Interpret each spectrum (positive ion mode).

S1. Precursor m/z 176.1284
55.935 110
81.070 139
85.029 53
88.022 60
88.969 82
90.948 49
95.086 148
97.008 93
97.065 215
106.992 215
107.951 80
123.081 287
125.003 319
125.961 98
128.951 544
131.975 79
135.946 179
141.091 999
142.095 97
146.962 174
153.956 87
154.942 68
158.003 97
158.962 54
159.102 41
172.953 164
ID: C8H18NO3+; most likely C8H14O3 as [M+NH4]+. No structure assigned. Retention 1.4 min.
Ranked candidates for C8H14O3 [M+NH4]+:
  5-ethyl-5-[(1R)-1-hydroxyethyl]oxolan-2-one, CCC1(C(C)O)CCC(=O)O1 (0.05)
  4-ethyl-5-oxohexanoic acid, CCC(CCC(=O)O)C(C)=O (0.05)
  6-(1-hydroxyethyl)-5-methyloxan-2-one, CC(O)C1OC(=O)CCC1C (0.04)
  other (0.86)
Annotated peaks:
  81.070: C6H9+ (C2H9NO3 lost)
  85.029: C4H5O2+ (C4H13NO lost)
  95.086: C7H11+ (CH7NO3 lost)
  97.065: C6H9O+ (C2H9NO2 lost)
  123.081: C8H11O+ (2 H2O + NH3 lost)
  141.091: C8H13O2+ (H2O + NH3 lost)
  159.102: C8H15O3+ (NH3 lost)

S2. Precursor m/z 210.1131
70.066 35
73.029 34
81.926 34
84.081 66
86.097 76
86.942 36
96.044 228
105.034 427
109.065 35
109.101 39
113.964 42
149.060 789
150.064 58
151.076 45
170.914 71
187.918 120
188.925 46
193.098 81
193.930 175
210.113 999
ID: Composition C11H16NO3+; not identified further. Retention 1.6 min.
Ranked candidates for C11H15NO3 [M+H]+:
  N,N-bis(2-hydroxyethyl)benzamide, O=C(c1ccccc1)N(CCO)CCO (0.22)
  other (0.78)
Annotated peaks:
  70.066: C4H8N+
  73.029: C3H5O2+
  84.081: C5H10N+
  86.097: C5H12N+
  96.044: C5H6NO+
  105.034: C7H5O+
  109.065: C7H9O+
  109.101: C8H13+
  149.060: C9H9O2+ (C2H7NO lost)
  151.076: C9H11O2+ (C2H5NO lost)
  210.113: C11H16NO3+ (precursor)

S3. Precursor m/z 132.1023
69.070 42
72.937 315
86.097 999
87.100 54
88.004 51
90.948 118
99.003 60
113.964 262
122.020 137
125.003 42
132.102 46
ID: C6H14NO2+; most likely C6H13NO2 as [M+H]+. No structure assigned. Likely class: Carboxylic acids and derivatives. Retention 1.6 min.
Ranked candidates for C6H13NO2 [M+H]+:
  Leucine, CC(C)CC(N)C(=O)O (0.23)
  Isoleucine, CCC(C)C(N)C(=O)O (0.12)
  Norleucine, CCCCC(N)C(=O)O (0.05)
  other (0.60)
Annotated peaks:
  69.070: C5H9+ (CH5NO2 lost)
  86.097: C5H12N+ (CH2O2 lost)
  132.102: C6H14NO2+ (precursor)

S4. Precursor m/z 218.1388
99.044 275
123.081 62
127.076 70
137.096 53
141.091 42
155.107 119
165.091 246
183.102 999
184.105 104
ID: C10H20NO4+; most likely C10H16O4 as [M+NH4]+. No structure assigned. Retention 1.6 min.
Ranked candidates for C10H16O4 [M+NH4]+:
  6,9-dioxo-decanoic acid, CC(=O)CCC(=O)CCCCC(=O)O (0.18)
  other (0.82)
Annotated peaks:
  99.044: C5H7O2+
  123.081: C8H11O+ (C2H9NO3 lost)
  127.076: C7H11O2+ (C3H9NO2 lost)
  137.096: C9H13O+ (CH7NO3 lost)
  141.091: C8H13O2+ (C2H7NO2 lost)
  155.107: C9H15O2+ (CH5NO2 lost)
  165.091: C10H13O2+ (2 H2O + NH3 lost)
  183.102: C10H15O3+ (H2O + NH3 lost)

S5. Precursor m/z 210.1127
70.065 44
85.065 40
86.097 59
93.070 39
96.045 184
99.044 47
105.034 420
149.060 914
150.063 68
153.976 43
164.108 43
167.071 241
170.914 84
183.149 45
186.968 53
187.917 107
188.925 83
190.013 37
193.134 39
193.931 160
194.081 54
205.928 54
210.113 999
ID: Composition C11H16NO3+; not identified further. Retention 1.7 min.
Annotated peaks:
  70.065: C4H8N+
  85.065: C5H9O+
  86.097: C5H12N+
  93.070: C7H9+
  96.045: C5H6NO+
  99.044: C5H7O2+
  105.034: C7H5O+
  149.060: C9H9O2+ (C2H7NO lost)
  164.108: C10H14NO+ (CH2O2 lost)
  167.071: C9H11O3+ (C2H5N lost)
  194.081: C10H12NO3+ (CH4 lost)
  210.113: C11H16NO3+ (precursor)

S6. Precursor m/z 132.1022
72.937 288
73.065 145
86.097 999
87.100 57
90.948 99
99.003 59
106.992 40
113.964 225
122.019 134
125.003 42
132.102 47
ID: C6H14NO2+; most likely C6H13NO2 as [M+H]+. No structure assigned. Likely class: Carboxylic acids and derivatives. Retention 1.8 min.
Ranked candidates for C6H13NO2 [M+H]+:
  Leucine, CC(C)CC(N)C(=O)O (0.23)
  Isoleucine, CCC(C)C(N)C(=O)O (0.12)
  Norleucine, CCCCC(N)C(=O)O (0.05)
  other (0.60)
Annotated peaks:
  73.065: C4H9O+ (C2H5NO lost)
  86.097: C5H12N+ (CH2O2 lost)
  132.102: C6H14NO2+ (precursor)

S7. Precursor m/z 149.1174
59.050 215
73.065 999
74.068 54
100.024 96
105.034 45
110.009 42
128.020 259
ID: C7H17O3+; most likely C7H16O3 as [M+H]+. No structure assigned. Likely class: Organooxygen compounds. Retention 1.9 min.
Annotated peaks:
  59.050: C3H7O+ (C4H10O2 lost)
  73.065: C4H9O+ (C3H8O2 lost)

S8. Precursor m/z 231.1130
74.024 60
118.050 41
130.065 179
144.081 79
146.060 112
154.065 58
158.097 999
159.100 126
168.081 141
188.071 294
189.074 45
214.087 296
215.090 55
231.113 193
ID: Level 2: Tetrahydroharman-3-carboxylic acid | C13H14N2O2 | [M+H]+ | CC1NC(C(=O)O)Cc2c1[nH]c1ccccc21. Compound class: Alkaloids and derivatives > Harmala alkaloids. Retention 2.1 min.
Annotated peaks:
  74.024: C2H4NO2+
  130.065: C9H8N+ indolylmethyl (quinolinium)
  144.081: C10H10N+ (C3H5NO2 lost)
  146.060: C9H8NO+ (C4H7NO lost)
  154.065: C11H8N+ (C2H7NO2 lost)
  158.097: C11H12N+ (C2H3NO2 lost)
  168.081: C12H10N+ (CH5NO2 lost)
  188.071: C11H10NO2+ (C2H5N lost)
  214.087: C13H12NO2+ (NH3 lost)
  231.113: C13H15N2O2+ (precursor)

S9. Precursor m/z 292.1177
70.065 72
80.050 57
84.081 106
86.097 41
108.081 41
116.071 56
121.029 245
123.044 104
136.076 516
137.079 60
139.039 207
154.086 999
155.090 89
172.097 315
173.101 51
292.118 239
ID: Composition C15H18NO5+; not identified further. Retention 2.1 min.
Annotated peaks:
  70.065: C4H8N+
  80.050: C5H6N+
  84.081: C5H10N+
  86.097: C5H12N+
  108.081: C7H10N+
  116.071: C5H10NO2+
  121.029: C7H5O2+
  123.044: C7H7O2+
  136.076: C8H10NO+
  139.039: C7H7O3+
  154.086: C8H12NO2+
  172.097: C8H14NO3+
  292.118: C15H18NO5+ (precursor)

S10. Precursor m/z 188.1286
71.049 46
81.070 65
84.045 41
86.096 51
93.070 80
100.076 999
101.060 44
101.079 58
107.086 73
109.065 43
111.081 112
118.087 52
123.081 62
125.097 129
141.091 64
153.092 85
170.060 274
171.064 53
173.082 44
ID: Composition C9H18NO3+; not identified further. Retention 2.1 min.
Annotated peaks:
  71.049: C4H7O+
  81.070: C6H9+
  84.045: C4H6NO+
  86.096: C5H12N+
  93.070: C7H9+ (C2H9NO3 lost)
  100.076: C5H10NO+ (C4H8O2 lost)
  101.060: C5H9O2+ (C4H9NO lost)
  107.086: C8H11+ (CH7NO3 lost)
  109.065: C7H9O+ (C2H9NO2 lost)
  111.081: C7H11O+ (C2H7NO2 lost)
  118.087: C5H12NO2+ (C4H6O lost)
  123.081: C8H11O+ (CH7NO2 lost)
  125.097: C8H13O+ (CH5NO2 lost)
  141.091: C8H13O2+ (CH5NO lost)
  153.092: C9H13O2+ (H2O + NH3 lost)

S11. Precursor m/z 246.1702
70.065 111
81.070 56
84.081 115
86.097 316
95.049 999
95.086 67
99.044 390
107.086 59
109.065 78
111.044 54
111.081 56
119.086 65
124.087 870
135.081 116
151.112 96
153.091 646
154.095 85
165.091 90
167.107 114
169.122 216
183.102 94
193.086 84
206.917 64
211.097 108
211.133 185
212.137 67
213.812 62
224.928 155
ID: Composition C12H24NO4+; not identified further. Retention 2.2 min.
Annotated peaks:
  81.070: C6H9+
  95.049: C6H7O+
  95.086: C7H11+
  99.044: C5H7O2+
  107.086: C8H11+
  109.065: C7H9O+
  111.044: C6H7O2+
  111.081: C7H11O+
  119.086: C9H11+
  135.081: C9H11O+
  151.112: C10H15O+ (C2H9NO3 lost)
  153.091: C9H13O2+ (C3H11NO2 lost)
  165.091: C10H13O2+ (C2H11NO2 lost)
  167.107: C10H15O2+ (C2H9NO2 lost)
  169.122: C10H17O2+ (C2H7NO2 lost)
  183.102: C10H15O3+ (C2H9NO lost)
  211.133: C12H19O3+ (H2O + NH3 lost)

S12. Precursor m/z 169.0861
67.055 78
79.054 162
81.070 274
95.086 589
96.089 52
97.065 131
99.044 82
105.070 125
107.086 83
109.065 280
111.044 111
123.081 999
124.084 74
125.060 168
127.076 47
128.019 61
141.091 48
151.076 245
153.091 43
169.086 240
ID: Composition C9H13O3+; not identified further. Retention 2.2 min.
Annotated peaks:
  67.055: C5H7+
  79.054: C6H7+ (C3H6O3 lost)
  81.070: C6H9+ (C3H4O3 lost)
  95.086: C7H11+ (C2H2O3 lost)
  97.065: C6H9O+ (C3H4O2 lost)
  99.044: C5H7O2+ (C4H6O lost)
  105.070: C8H9+ (CH2O2 + H2O lost)
  107.086: C8H11+ (CH2O3 lost)
  109.065: C7H9O+ (C2H4O2 lost)
  111.044: C6H7O2+ (C3H6O lost)
  123.081: C8H11O+ (CH2O2 lost)
  125.060: C7H9O2+ (C2H4O lost)
  127.076: C7H11O2+ (C2H2O lost)
  141.091: C8H13O2+ (CO lost)
  151.076: C9H11O2+ (H2O lost)
  169.086: C9H13O3+ (precursor)

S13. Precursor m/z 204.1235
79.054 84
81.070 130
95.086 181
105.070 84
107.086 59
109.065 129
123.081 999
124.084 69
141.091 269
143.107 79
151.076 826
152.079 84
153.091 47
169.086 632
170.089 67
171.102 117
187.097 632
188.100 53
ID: C9H18NO4+; most likely C9H14O4 as [M+NH4]+. No structure assigned. Retention 2.2 min.
Annotated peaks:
  79.054: C6H7+
  81.070: C6H9+
  95.086: C7H11+
  105.070: C8H9+ (CH9NO4 lost)
  107.086: C8H11+ (CH7NO4 lost)
  109.065: C7H9O+ (C2H9NO3 lost)
  123.081: C8H11O+ (CH7NO3 lost)
  141.091: C8H13O2+ (CH5NO2 lost)
  143.107: C8H15O2+ (CH3NO2 lost)
  151.076: C9H11O2+ (2 H2O + NH3 lost)
  169.086: C9H13O3+ (H2O + NH3 lost)
  187.097: C9H15O4+ (NH3 lost)

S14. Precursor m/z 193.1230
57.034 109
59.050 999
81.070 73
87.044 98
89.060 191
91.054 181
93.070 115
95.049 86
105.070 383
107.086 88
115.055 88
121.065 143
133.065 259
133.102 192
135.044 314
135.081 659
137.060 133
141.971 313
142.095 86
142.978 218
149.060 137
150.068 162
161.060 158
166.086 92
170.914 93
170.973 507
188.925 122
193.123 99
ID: Composition C12H17O2+; not identified further. Retention 2.2 min.
Ranked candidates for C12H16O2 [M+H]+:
  4-Methyl-2-(1-phenylethyl)-1,3-dioxolane, CC1COC(C(C)c2ccccc2)O1 (0.18)
  other (0.82)
Annotated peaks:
  57.034: C3H5O+
  59.050: C3H7O+
  81.070: C6H9+
  87.044: C4H7O2+
  91.054: C7H7+
  93.070: C7H9+
  95.049: C6H7O+ (C6H10O lost)
  105.070: C8H9+ (C4H8O2 lost)
  107.086: C8H11+ (C4H6O2 lost)
  115.055: C9H7+ (C3H10O2 lost)
  121.065: C8H9O+ (C4H8O lost)
  133.065: C9H9O+ (C3H8O lost)
  133.102: C10H13+ (C2H4O2 lost)
  135.044: C8H7O2+ (C4H10 lost)
  135.081: C9H11O+ (C3H6O lost)
  137.060: C8H9O2+ (C4H8 lost)
  149.060: C9H9O2+ (C3H8 lost)
  150.068: C9H10O2+•
  193.123: C12H17O2+ (precursor)

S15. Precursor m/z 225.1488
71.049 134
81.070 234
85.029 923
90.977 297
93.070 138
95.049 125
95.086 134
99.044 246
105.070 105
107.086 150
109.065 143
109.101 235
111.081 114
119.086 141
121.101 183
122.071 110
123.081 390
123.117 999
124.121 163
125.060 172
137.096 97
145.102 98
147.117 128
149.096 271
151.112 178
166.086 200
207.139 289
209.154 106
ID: Composition C13H21O3+; not identified further. Retention 2.3 min.
Annotated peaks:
  71.049: C4H7O+
  81.070: C6H9+
  85.029: C4H5O2+
  93.070: C7H9+
  95.049: C6H7O+
  95.086: C7H11+
  99.044: C5H7O2+
  105.070: C8H9+
  107.086: C8H11+
  109.065: C7H9O+
  109.101: C8H13+
  111.081: C7H11O+
  119.086: C9H11+
  121.101: C9H13+
  123.081: C8H11O+
  123.117: C9H15+
  125.060: C7H9O2+
  137.096: C9H13O+ (C4H8O2 lost)
  145.102: C11H13+ (C2H8O3 lost)
  147.117: C11H15+ (C2H6O3 lost)
  149.096: C10H13O+ (C3H8O2 lost)
  151.112: C10H15O+ (C3H6O2 lost)
  207.139: C13H19O2+ (H2O lost)

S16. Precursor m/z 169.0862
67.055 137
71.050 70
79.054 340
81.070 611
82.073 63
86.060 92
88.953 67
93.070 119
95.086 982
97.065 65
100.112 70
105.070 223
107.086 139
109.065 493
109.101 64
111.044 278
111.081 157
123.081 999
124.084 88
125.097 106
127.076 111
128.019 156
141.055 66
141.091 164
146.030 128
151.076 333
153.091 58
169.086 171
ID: Composition C9H13O3+; not identified further. Retention 2.4 min.
Annotated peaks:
  67.055: C5H7+
  71.050: C4H7O+ (C5H6O2 lost)
  79.054: C6H7+ (C3H6O3 lost)
  81.070: C6H9+ (C3H4O3 lost)
  93.070: C7H9+ (C2H4O3 lost)
  95.086: C7H11+ (C2H2O3 lost)
  97.065: C6H9O+ (C3H4O2 lost)
  105.070: C8H9+ (CH2O2 + H2O lost)
  107.086: C8H11+ (CH2O3 lost)
  109.065: C7H9O+ (C2H4O2 lost)
  111.044: C6H7O2+ (C3H6O lost)
  111.081: C7H11O+ (C2H2O2 lost)
  123.081: C8H11O+ (CH2O2 lost)
  125.097: C8H13O+ (CO2 lost)
  127.076: C7H11O2+ (C2H2O lost)
  141.055: C7H9O3+ (C2H4 lost)
  141.091: C8H13O2+ (CO lost)
  151.076: C9H11O2+ (H2O lost)
  169.086: C9H13O3+ (precursor)

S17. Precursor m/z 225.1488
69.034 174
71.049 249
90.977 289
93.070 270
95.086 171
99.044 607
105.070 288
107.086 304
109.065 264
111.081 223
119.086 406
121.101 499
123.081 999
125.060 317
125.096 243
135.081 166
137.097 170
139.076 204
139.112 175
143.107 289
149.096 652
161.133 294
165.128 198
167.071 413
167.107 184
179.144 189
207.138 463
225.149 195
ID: Level 4: C13H21O3+. Retention 2.5 min.
Annotated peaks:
  69.034: C4H5O+
  71.049: C4H7O+
  93.070: C7H9+
  95.086: C7H11+
  99.044: C5H7O2+
  105.070: C8H9+
  107.086: C8H11+
  109.065: C7H9O+
  111.081: C7H11O+
  119.086: C9H11+
  121.101: C9H13+
  123.081: C8H11O+
  125.060: C7H9O2+
  125.096: C8H13O+
  135.081: C9H11O+ (C4H10O2 lost)
  137.097: C9H13O+ (C4H8O2 lost)
  139.076: C8H11O2+ (C5H10O lost)
  139.112: C9H15O+ (C4H6O2 lost)
  143.107: C8H15O2+ (C5H6O lost)
  149.096: C10H13O+ (C3H8O2 lost)
  161.133: C12H17+ (CH2O2 + H2O lost)
  165.128: C11H17O+ (C2H4O2 lost)
  167.071: C9H11O3+ (C4H10 lost)
  167.107: C10H15O2+ (C3H6O lost)
  179.144: C12H19O+ (CH2O2 lost)
  207.138: C13H19O2+ (H2O lost)
  225.149: C13H21O3+ (precursor)

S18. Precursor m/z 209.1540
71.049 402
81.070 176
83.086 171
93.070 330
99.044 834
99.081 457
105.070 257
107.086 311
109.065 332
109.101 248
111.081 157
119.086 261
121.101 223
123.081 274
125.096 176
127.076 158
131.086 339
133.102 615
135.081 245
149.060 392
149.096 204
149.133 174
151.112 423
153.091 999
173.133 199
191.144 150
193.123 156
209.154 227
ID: Composition C13H21O2+; not identified further. Retention 2.5 min.
Annotated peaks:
  71.049: C4H7O+
  81.070: C6H9+
  83.086: C6H11+
  93.070: C7H9+
  99.044: C5H7O2+
  99.081: C6H11O+
  105.070: C8H9+
  107.086: C8H11+
  109.065: C7H9O+
  109.101: C8H13+
  111.081: C7H11O+ (C6H10O lost)
  119.086: C9H11+ (C4H10O2 lost)
  121.101: C9H13+ (C4H8O2 lost)
  123.081: C8H11O+ (C5H10O lost)
  125.096: C8H13O+ (C5H8O lost)
  127.076: C7H11O2+ (C6H10 lost)
  131.086: C10H11+ (C3H10O2 lost)
  133.102: C10H13+ (C3H8O2 lost)
  135.081: C9H11O+ (C4H10O lost)
  149.096: C10H13O+ (C3H8O lost)
  149.133: C11H17+ (C2H4O2 lost)
  151.112: C10H15O+ (C3H6O lost)
  153.091: C9H13O2+ (C4H8 lost)
  173.133: C13H17+ (2 H2O lost)
  191.144: C13H19O+ (H2O lost)
  193.123: C12H17O2+ (CH4 lost)
  209.154: C13H21O2+ (precursor)

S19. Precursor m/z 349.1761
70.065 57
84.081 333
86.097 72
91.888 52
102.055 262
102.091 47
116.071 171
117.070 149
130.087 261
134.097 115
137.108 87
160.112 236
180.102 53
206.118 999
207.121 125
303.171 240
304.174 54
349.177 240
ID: Tentative: Enalaprilat (C18H24N2O5, [M+H]+), CC(NC(CCc1ccccc1)C(=O)O)C(=O)N1CCCC1C(=O)O, or a close isomer. Ambiguous: CC(NC(CCc1ccccc1)C(=O)O)C(=O)C1CCCN1C(=O)O fits too. Belongs to Organic acids and derivatives > Carboxylic acids and derivatives. Retention 2.7 min.
Annotated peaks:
  102.055: C4H8NO2+
  116.071: C5H10NO2+
  117.070: C9H9+
  134.097: C9H12N+
  160.112: C11H14N+
  206.118: C12H16NO2+
  303.171: C17H23N2O3+ (CH2O2 lost)
  349.177: C18H25N2O5+ (precursor)

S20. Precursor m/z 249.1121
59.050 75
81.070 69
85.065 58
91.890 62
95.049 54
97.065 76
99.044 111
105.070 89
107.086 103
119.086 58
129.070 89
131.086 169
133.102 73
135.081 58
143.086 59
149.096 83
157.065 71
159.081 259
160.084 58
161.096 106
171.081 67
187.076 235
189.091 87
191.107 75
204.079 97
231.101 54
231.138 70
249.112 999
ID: Level 4: C14H17O4+. Retention 2.7 min.
Annotated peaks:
  59.050: C3H7O+
  81.070: C6H9+
  85.065: C5H9O+
  95.049: C6H7O+
  97.065: C6H9O+
  99.044: C5H7O2+
  105.070: C8H9+
  107.086: C8H11+
  119.086: C9H11+
  129.070: C10H9+
  131.086: C10H11+
  133.102: C10H13+
  135.081: C9H11O+
  143.086: C11H11+
  149.096: C10H13O+
  157.065: C11H9O+ (C3H8O3 lost)
  159.081: C11H11O+ (C3H6O3 lost)
  161.096: C11H13O+ (C3H4O3 lost)
  171.081: C12H11O+ (C2H6O3 lost)
  187.076: C12H11O2+ (C2H6O2 lost)
  189.091: C12H13O2+ (C2H4O2 lost)
  191.107: C12H15O2+ (C2H2O2 lost)
  204.079: C12H12O3+•
  231.101: C14H15O3+ (H2O lost)
  249.112: C14H17O4+ (precursor)

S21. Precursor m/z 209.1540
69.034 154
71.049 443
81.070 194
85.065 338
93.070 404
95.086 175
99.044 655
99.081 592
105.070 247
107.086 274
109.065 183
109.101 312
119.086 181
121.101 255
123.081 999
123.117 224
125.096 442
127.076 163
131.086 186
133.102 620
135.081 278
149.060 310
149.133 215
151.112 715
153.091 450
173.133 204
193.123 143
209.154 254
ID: Composition C13H21O2+; not identified further. Retention 2.7 min.
Annotated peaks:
  69.034: C4H5O+
  71.049: C4H7O+
  81.070: C6H9+
  85.065: C5H9O+
  93.070: C7H9+
  95.086: C7H11+
  99.044: C5H7O2+
  99.081: C6H11O+
  105.070: C8H9+
  107.086: C8H11+
  109.065: C7H9O+
  109.101: C8H13+
  119.086: C9H11+ (C4H10O2 lost)
  121.101: C9H13+ (C4H8O2 lost)
  123.081: C8H11O+ (C5H10O lost)
  123.117: C9H15+ (C4H6O2 lost)
  125.096: C8H13O+ (C5H8O lost)
  127.076: C7H11O2+ (C6H10 lost)
  131.086: C10H11+ (C3H10O2 lost)
  133.102: C10H13+ (C3H8O2 lost)
  135.081: C9H11O+ (C4H10O lost)
  149.133: C11H17+ (C2H4O2 lost)
  151.112: C10H15O+ (C3H6O lost)
  153.091: C9H13O2+ (C4H8 lost)
  173.133: C13H17+ (2 H2O lost)
  193.123: C12H17O2+ (CH4 lost)
  209.154: C13H21O2+ (precursor)

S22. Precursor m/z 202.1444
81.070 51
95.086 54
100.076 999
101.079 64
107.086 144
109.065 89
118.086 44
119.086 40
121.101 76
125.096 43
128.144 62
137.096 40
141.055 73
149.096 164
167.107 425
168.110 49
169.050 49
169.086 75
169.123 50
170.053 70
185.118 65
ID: Composition C10H20NO3+; not identified further. Retention 2.7 min.
Annotated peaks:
  81.070: C6H9+
  95.086: C7H11+
  107.086: C8H11+ (C2H9NO3 lost)
  109.065: C7H9O+ (C3H11NO2 lost)
  119.086: C9H11+ (CH9NO3 lost)
  121.101: C9H13+ (CH7NO3 lost)
  125.096: C8H13O+ (C2H7NO2 lost)
  137.096: C9H13O+ (CH7NO2 lost)
  149.096: C10H13O+ (2 H2O + NH3 lost)
  167.107: C10H15O2+ (H2O + NH3 lost)
  185.118: C10H17O3+ (NH3 lost)

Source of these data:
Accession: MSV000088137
